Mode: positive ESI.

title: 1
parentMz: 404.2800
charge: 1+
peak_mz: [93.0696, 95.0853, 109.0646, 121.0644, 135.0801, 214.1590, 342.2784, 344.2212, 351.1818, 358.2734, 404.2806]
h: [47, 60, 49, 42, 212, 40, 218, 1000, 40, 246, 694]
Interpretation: Peaks explained: 358.2734 C23H36NO2+, 344.2212 C21H30NO3+. The ion is C24H38NO4+. RT = 358 s

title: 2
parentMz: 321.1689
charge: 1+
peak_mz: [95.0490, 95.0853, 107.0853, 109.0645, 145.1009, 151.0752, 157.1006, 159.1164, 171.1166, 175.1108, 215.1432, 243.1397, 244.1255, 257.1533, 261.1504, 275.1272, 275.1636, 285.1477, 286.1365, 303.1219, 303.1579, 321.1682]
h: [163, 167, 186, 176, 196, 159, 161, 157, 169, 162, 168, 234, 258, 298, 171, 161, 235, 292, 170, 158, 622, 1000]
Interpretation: Fragments: 303.1579 C18H23O4+, 285.1477 C18H21O3+, 275.1636 C17H23O3+, 257.1533 C17H21O2+. The ion is C18H25O5+. RT = 360 s

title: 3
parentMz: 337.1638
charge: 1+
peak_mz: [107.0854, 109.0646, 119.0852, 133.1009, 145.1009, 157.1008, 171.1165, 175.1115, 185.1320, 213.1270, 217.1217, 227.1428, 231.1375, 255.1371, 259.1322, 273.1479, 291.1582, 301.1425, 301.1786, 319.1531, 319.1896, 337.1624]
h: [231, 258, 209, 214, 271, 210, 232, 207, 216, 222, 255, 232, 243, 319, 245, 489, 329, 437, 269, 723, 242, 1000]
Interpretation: Peaks explained: 319.1531 C18H23O5+, 301.1425 C18H21O4+, 291.1582 C17H23O4+, 273.1479 C17H21O3+, 255.1371 C17H19O2+, 109.0646 C7H9O+. Likely formula C18H24O6 ([M+H]+, ion C18H25O6+). RT = 361 s

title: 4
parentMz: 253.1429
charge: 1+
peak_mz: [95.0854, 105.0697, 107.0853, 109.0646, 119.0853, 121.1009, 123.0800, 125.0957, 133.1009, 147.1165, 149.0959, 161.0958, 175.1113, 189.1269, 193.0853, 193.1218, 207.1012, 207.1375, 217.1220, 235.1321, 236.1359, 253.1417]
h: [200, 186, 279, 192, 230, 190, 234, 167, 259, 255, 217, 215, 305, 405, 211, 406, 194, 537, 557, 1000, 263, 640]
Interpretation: Fragment formulas: 235.1321 C14H19O3+, 217.1220 C14H17O2+, 207.1375 C13H19O2+. Likely formula C14H20O4 ([M+H]+, ion C14H21O4+). RT = 362 s

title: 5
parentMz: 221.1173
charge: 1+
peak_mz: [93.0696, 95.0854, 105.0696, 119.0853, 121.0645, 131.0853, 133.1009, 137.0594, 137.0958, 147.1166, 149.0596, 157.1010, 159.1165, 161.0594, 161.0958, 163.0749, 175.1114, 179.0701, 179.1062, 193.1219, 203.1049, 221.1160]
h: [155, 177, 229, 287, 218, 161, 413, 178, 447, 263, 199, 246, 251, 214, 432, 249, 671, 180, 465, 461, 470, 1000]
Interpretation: Fragment formulas: 193.1219 C12H17O2+, 179.1062 C11H15O2+, 175.1114 C12H15O+, 161.0958 C11H13O+, 137.0958 C9H13O+, 119.0853 C9H11+. The ion is C13H17O3+. RT = 362 s

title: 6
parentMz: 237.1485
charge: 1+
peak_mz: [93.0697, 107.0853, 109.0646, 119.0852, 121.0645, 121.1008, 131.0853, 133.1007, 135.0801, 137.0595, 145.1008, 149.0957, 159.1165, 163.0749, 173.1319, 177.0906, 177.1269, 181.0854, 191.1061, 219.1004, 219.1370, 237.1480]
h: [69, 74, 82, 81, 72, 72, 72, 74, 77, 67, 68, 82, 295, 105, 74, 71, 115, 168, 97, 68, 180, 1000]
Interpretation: Fragments: 219.1370 C14H19O2+, 159.1165 C12H15+. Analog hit: parthenolide | C=C1C(=O)OC2C1CCC(C)=CCCC1(C)OC21 | [M+H]+ | delta -12.0000 | -C. Formula C14H20O3, [M+H]+. The formula is firmer than the structure. RT = 363 s

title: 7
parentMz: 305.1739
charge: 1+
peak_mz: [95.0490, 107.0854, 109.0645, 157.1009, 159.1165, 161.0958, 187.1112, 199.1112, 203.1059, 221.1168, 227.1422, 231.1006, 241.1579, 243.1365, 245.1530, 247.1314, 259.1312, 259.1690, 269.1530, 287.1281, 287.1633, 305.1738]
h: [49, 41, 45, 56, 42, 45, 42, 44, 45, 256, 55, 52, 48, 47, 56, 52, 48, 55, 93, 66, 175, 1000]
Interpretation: Assigned ions: 287.1633 C18H23O3+, 269.1530 C18H21O2+, 245.1530 C16H21O2+, 227.1422 C16H19O+, 221.1168 C13H17O3+, 157.1009 C12H13+. The ion is C18H25O4+. RT = 365 s

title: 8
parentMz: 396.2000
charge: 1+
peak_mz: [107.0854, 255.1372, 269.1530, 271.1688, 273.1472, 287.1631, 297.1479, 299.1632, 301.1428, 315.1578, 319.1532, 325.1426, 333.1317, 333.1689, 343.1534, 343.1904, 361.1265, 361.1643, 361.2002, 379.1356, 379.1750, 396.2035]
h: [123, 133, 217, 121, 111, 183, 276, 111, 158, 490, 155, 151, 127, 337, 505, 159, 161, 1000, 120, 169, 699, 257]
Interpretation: Fragment formulas: 379.1750 C20H27O7+, 361.1643 C20H25O6+, 343.1534 C20H23O5+, 333.1689 C19H25O5+, 315.1578 C19H23O4+, 297.1479 C19H21O3+. Likely formula C20H26O7 ([M+NH4]+, ion C20H30NO7+). RT = 368 s
